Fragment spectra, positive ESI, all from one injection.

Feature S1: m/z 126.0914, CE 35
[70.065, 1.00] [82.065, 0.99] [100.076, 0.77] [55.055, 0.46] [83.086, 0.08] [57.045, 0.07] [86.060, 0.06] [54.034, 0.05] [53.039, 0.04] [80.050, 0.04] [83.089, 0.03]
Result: Ion formula C7H12NO+; adduct and structure open. It comes off at 255 s.
Ranked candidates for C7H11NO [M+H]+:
- 2-Ethyl-4,5-dimethyloxazole, CCc1nc(C)c(C)o1, p=0.06
- 4-prop-2-ynylmorpholine, C#CCN1CCOCC1, p=0.04
- something else, p=0.90
Peak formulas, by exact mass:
- 53.039: C4H5+ (loss of C3H7NO)
- 54.034: C3H4N+ (loss of C4H8O)
- 55.055: C4H7+ (loss of C3H5NO)
- 70.065: C4H8N+ (loss of C3H4O)
- 82.065: C5H8N+ (loss of C2H4O)
- 83.086: C6H11+ (loss of HNCO)
- 86.060: C4H8NO+ (loss of C3H4)
- 100.076: C5H10NO+ (loss of C2H2)

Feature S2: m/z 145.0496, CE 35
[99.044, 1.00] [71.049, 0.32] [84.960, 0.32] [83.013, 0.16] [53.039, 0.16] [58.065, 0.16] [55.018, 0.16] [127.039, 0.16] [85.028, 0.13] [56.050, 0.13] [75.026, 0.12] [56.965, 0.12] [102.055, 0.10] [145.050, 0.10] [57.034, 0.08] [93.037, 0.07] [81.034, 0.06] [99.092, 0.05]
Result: Ion formula C6H9O4+; adduct and structure open. It comes off at 257 s.
Peak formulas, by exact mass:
- 53.039: C4H5+ (loss of C2H4O4)
- 55.018: C3H3O+ (loss of C3H6O3)
- 57.034: C3H5O+ (loss of C3H4O3)
- 71.049: C4H7O+ (loss of C2H2O3)
- 81.034: C5H5O+ (loss of CH2O2 + H2O)
- 83.013: C4H3O2+ (loss of C2H6O2)
- 85.028: C4H5O2+ (loss of C2H4O2)
- 99.044: C5H7O2+ (loss of CH2O2)
- 127.039: C6H7O3+ (loss of H2O)
- 145.050: C6H9O4+ (precursor)

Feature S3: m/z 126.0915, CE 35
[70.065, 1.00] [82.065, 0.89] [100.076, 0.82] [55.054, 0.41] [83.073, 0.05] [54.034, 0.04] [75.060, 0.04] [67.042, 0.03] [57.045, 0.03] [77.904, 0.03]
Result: Ion formula C7H12NO+; adduct and structure open. It comes off at 258 s.
Ranked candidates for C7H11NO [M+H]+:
- 2-Ethyl-4,5-dimethyloxazole, CCc1nc(C)c(C)o1, p=0.06
- 4-prop-2-ynylmorpholine, C#CCN1CCOCC1, p=0.04
- something else, p=0.90
Peak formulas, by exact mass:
- 54.034: C3H4N+ (loss of C4H8O)
- 55.054: C4H7+ (loss of C3H5NO)
- 70.065: C4H8N+ (loss of C3H4O)
- 82.065: C5H8N+ (loss of C2H4O)
- 100.076: C5H10NO+ (loss of C2H2)

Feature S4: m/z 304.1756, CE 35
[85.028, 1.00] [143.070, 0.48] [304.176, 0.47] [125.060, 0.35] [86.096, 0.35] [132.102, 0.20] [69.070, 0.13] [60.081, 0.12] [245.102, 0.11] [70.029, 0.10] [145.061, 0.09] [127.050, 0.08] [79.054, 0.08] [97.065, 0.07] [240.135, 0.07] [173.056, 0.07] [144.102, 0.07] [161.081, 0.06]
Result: CAR 7:1;O2, C14H25NO6, [M+H]+; acylcarnitine by its class-specific fragments. Only the carbons, unsaturation and extra oxygens of the chain are known. It comes off at 259 s.
Peak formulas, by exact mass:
- 60.081: C3H10N+
- 69.070: C5H9+
- 70.029: C3H4NO+
- 79.054: C6H7+
- 85.028: C4H5O2+
- 86.096: C5H12N+
- 97.065: C6H9O+
- 125.060: C7H9O2+ (loss of C7H17NO4)
- 132.102: C6H14NO2+ (loss of C8H12O4)
- 143.070: C7H11O3+ (loss of C7H15NO3)
- 144.102: C7H14NO2+ (loss of C7H12O4)
- 161.081: C7H13O4+ (loss of C7H13NO2)
- 245.102: C11H17O6+ (loss of C3H9N)
- 304.176: C14H26NO6+ (precursor)

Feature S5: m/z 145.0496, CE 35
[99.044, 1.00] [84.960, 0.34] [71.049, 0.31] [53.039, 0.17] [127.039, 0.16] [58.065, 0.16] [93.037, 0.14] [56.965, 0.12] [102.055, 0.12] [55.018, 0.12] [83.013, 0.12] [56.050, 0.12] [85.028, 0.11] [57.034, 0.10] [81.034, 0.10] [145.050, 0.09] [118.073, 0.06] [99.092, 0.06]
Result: Ion formula C6H9O4+; adduct and structure open. It comes off at 260 s.
Peak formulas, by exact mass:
- 53.039: C4H5+ (loss of C2H4O4)
- 55.018: C3H3O+ (loss of C3H6O3)
- 57.034: C3H5O+ (loss of C3H4O3)
- 71.049: C4H7O+ (loss of C2H2O3)
- 81.034: C5H5O+ (loss of CH2O2 + H2O)
- 83.013: C4H3O2+ (loss of C2H6O2)
- 85.028: C4H5O2+ (loss of C2H4O2)
- 99.044: C5H7O2+ (loss of CH2O2)
- 127.039: C6H7O3+ (loss of H2O)
- 145.050: C6H9O4+ (precursor)

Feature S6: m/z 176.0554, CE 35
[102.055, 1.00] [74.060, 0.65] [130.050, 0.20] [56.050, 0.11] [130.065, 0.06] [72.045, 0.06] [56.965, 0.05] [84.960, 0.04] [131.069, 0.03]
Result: Ion formula C6H10NO5+; adduct and structure open. It comes off at 260 s.
Peak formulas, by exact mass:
- 56.050: C3H6N+ (loss of C3H4O5)
- 72.045: C3H6NO+ (loss of C3H4O4)
- 74.060: C3H8NO+ (loss of C3H2O4)
- 102.055: C4H8NO2+ (loss of C2H2O3)
- 130.050: C5H8NO3+ (loss of CH2O2)

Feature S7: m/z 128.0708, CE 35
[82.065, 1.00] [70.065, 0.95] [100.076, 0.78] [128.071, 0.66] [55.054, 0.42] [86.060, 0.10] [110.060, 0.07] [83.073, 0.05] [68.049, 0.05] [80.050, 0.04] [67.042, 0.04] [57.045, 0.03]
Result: Ion formula C6H10NO2+; adduct and structure open. It comes off at 261 s.
Peak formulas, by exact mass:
- 55.054: C4H7+ (loss of C2H3NO2)
- 68.049: C4H6N+ (loss of C2H4O2)
- 70.065: C4H8N+ (loss of C2H2O2)
- 82.065: C5H8N+ (loss of CH2O2)
- 86.060: C4H8NO+ (loss of C2H2O)
- 100.076: C5H10NO+ (loss of CO)
- 110.060: C6H8NO+ (loss of H2O)
- 128.071: C6H10NO2+ (precursor)

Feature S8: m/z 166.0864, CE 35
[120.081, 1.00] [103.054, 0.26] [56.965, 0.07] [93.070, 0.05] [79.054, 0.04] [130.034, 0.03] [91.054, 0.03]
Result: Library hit: Phenylalanine; C9H11NO2; [M+H]+; NC(Cc1ccccc1)C(=O)O. It comes off at 261 s.
Peak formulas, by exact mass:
- 79.054: C6H7+ from *c1ccccc1
- 91.054: C7H7+ benzyl/tropylium
- 93.070: C7H9+ from *Cc1ccccc1
- 103.054: C8H7+ (loss of CH5NO2)
- 120.081: C8H10N+ phenylalanine immonium

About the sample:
Instrument: Thermo Orbitrap ID-X tribrid
Run type: pooled QC
Sample: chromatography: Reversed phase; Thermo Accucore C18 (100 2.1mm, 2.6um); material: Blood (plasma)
Project: Metabolomics of COVID patients
